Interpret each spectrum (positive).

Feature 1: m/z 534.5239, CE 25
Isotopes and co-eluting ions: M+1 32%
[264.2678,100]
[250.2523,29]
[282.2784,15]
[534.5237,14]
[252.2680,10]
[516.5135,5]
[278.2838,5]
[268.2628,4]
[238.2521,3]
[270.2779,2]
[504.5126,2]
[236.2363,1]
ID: Ion formula C35H68NO2+; adduct and structure open. RT = 11.3 min.
Fragment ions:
534.5237 = precursor
516.5135 = C35H66NO+ (H2O lost)
282.2784 = C18H36NO+
278.2838 = C19H36N+
268.2628 = C17H34NO+
264.2678 = C18H34N+
252.2680 = C17H34N+
250.2523 = C17H32N+

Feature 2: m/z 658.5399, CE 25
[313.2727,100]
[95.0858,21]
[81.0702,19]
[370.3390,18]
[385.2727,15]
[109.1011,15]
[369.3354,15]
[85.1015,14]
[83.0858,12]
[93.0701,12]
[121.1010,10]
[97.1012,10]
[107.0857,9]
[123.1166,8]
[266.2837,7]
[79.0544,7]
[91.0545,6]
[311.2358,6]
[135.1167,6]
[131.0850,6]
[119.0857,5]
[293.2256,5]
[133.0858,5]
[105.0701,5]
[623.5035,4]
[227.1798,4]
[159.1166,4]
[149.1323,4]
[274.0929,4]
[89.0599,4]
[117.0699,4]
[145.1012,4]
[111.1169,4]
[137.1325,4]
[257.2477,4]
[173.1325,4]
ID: Level 3: DG 16:0_22:6 | C41H68O5 | [M+NH4]+. RT = 11.3 min.
Fragment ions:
623.5035 = C41H67O4+ (H2O + NH3 lost)
385.2727 = C25H37O3+
369.3354 = C23H45O3+
293.2256 = C22H29+
266.2837 = C18H36N+
227.1798 = C17H23+
159.1166 = C12H15+
149.1323 = C11H17+
135.1167 = C10H15+
131.0850 = C10H11+
123.1166 = C9H15+
121.1010 = C9H13+
119.0857 = C9H11+
117.0699 = C9H9+
109.1011 = C8H13+
107.0857 = C8H11+
105.0701 = C8H9+
97.1012 = C7H13+
95.0858 = C7H11+
93.0701 = C7H9+
91.0545 = C7H7+
85.1015 = C6H13+
83.0858 = C6H11+
81.0702 = C6H9+
79.0544 = C6H7+

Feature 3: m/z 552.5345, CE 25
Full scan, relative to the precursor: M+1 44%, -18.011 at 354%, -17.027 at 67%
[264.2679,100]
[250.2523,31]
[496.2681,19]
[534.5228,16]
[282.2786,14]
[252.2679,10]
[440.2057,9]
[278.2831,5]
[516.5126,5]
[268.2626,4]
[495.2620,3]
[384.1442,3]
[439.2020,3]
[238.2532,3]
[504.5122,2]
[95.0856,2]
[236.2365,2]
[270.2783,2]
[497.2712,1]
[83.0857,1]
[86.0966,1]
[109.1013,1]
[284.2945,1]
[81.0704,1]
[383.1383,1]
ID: [M+H]+ of Cer 35:1;O2, C35H69NO3 (rule-based lipid annotation). RT = 11.3 min.
Fragment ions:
516.5126 = C35H66NO+ (2 H2O lost)
282.2786 = C18H36NO+
264.2679 = C18H34N+
252.2679 = C17H34N+
250.2523 = C17H32N+

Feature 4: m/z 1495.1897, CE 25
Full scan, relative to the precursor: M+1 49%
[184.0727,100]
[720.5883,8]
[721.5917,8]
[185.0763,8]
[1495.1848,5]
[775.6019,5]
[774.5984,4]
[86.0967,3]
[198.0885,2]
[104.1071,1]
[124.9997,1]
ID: No annotation. RT = 11.1 min

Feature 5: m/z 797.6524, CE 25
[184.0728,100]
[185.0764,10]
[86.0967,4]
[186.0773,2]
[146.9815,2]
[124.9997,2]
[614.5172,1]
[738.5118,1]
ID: Lipid SM 41:3;O2 (C46H89N2O6P, [M+H]+); chains and positions are not fixed. RT = 11.2 min.
Fragment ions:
184.0728 = C5H15NO4P+

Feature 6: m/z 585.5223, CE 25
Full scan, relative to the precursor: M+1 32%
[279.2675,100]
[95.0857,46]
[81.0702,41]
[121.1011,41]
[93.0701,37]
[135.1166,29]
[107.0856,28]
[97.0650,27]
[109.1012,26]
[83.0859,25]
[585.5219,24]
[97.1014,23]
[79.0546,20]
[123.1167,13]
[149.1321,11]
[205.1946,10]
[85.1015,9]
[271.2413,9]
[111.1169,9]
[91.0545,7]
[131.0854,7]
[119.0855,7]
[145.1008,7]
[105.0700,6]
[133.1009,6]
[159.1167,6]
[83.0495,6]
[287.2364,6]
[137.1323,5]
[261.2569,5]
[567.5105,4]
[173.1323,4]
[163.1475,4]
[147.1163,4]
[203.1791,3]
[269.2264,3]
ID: Tentative composition C39H69O3+. Another ion of the same compound would help confirm this. RT = 11.2 min.
Fragment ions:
585.5219 = precursor
287.2364 = C20H31O+
279.2675 = C19H35O+
271.2413 = C20H31+
261.2569 = C19H33+
205.1946 = C15H25+
159.1167 = C12H15+
149.1321 = C11H17+
145.1008 = C11H13+
137.1323 = C10H17+
135.1166 = C10H15+
133.1009 = C10H13+
131.0854 = C10H11+
123.1167 = C9H15+
121.1011 = C9H13+
119.0855 = C9H11+
111.1169 = C8H15+
109.1012 = C8H13+
107.0856 = C8H11+
105.0700 = C8H9+
97.1014 = C7H13+
97.0650 = C6H9O+
95.0857 = C7H11+
93.0701 = C7H9+
91.0545 = C7H7+
85.1015 = C6H13+
83.0859 = C6H11+
83.0495 = C5H7O+
81.0702 = C6H9+
79.0546 = C6H7+

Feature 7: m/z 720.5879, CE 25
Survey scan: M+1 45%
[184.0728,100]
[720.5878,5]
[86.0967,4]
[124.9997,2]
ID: Ion formula C40H83NO7P+; adduct and structure open. RT = 11.2 min.
Fragment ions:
720.5878 = precursor
184.0728 = C5H15NO4P+

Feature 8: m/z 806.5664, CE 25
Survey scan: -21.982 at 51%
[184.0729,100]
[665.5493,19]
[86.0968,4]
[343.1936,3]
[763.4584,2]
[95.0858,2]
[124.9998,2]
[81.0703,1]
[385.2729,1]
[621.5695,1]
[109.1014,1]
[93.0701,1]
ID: Ion formula C46H81NO8P+; adduct and structure open. Likely class: Glycerophospholipids. RT = 11.0 min.
Fragment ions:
184.0729 = C5H15NO4P+

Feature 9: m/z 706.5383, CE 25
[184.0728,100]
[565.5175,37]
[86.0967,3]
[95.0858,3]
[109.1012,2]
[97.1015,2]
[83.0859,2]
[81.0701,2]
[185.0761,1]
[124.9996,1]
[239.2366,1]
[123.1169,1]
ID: Ion formula C38H77NO8P+; adduct and structure open. RT = 11.1 min.
Fragment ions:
565.5175 = C36H69O4+ (C2H8NO4P lost)
184.0728 = C5H15NO4P+

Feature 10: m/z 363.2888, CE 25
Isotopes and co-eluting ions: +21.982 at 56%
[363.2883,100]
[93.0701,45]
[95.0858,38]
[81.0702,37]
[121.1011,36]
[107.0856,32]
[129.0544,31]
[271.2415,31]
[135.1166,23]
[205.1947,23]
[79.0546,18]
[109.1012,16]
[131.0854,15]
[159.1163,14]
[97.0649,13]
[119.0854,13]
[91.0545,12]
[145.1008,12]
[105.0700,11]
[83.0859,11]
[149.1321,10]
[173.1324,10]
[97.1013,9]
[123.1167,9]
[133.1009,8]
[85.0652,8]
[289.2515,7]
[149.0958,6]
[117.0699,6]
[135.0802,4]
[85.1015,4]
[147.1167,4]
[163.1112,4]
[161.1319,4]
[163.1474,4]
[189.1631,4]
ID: Ion formula C23H39O3+; adduct and structure open. RT = 11.3 min.
Fragment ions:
363.2883 = precursor
271.2415 = C20H31+ (C3H8O3 lost)
205.1947 = C15H25+ (C8H14O3 lost)
189.1631 = C14H21+ (C9H18O3 lost)
173.1324 = C13H17+ (C10H22O3 lost)
163.1474 = C12H19+
163.1112 = C11H15O+
161.1319 = C12H17+
159.1163 = C12H15+
149.1321 = C11H17+
149.0958 = C10H13O+
147.1167 = C11H15+
145.1008 = C11H13+
135.1166 = C10H15+
135.0802 = C9H11O+
133.1009 = C10H13+
131.0854 = C10H11+
129.0544 = C6H9O3+
123.1167 = C9H15+
121.1011 = C9H13+
119.0854 = C9H11+
117.0699 = C9H9+
109.1012 = C8H13+
107.0856 = C8H11+
105.0700 = C8H9+
97.1013 = C7H13+
97.0649 = C6H9O+
95.0858 = C7H11+
93.0701 = C7H9+
91.0545 = C7H7+
85.1015 = C6H13+
85.0652 = C5H9O+
83.0859 = C6H11+
81.0702 = C6H9+
79.0546 = C6H7+

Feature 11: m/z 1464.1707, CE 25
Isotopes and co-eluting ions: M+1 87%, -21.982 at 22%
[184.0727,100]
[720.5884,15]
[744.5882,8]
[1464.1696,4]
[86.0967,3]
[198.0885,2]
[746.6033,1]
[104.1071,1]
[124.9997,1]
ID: Lipid PC O-33:1 (C41H82NO7P, [2M+H]+); chains and positions are not fixed. Another ion of the same compound would help confirm this. RT = 11.2 min.
Fragment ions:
1464.1696 = precursor
184.0727 = C5H15NO4P+

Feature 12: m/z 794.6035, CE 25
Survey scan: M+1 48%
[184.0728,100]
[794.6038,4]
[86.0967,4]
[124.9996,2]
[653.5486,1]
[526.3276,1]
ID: Level 3: PC O-38:5 | C46H84NO7P | [M+H]+. RT = 11.1 min.
Fragment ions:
794.6038 = precursor
184.0728 = C5H15NO4P+

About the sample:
Source: Homo sapiens
Acquired on: ABI Sciex 6600 TripleTOF
Strain: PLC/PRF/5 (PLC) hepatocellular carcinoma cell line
Material: Cultured cells
Genotype: circLARP2 knockout
Sample: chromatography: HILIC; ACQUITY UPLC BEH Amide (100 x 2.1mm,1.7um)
Data set: A Mammalian Conserved Circular RNA CircLARP2 Regulates Hepatocellular Carcinoma Metastasis and Lipid Metabolism (Part 1)
Repository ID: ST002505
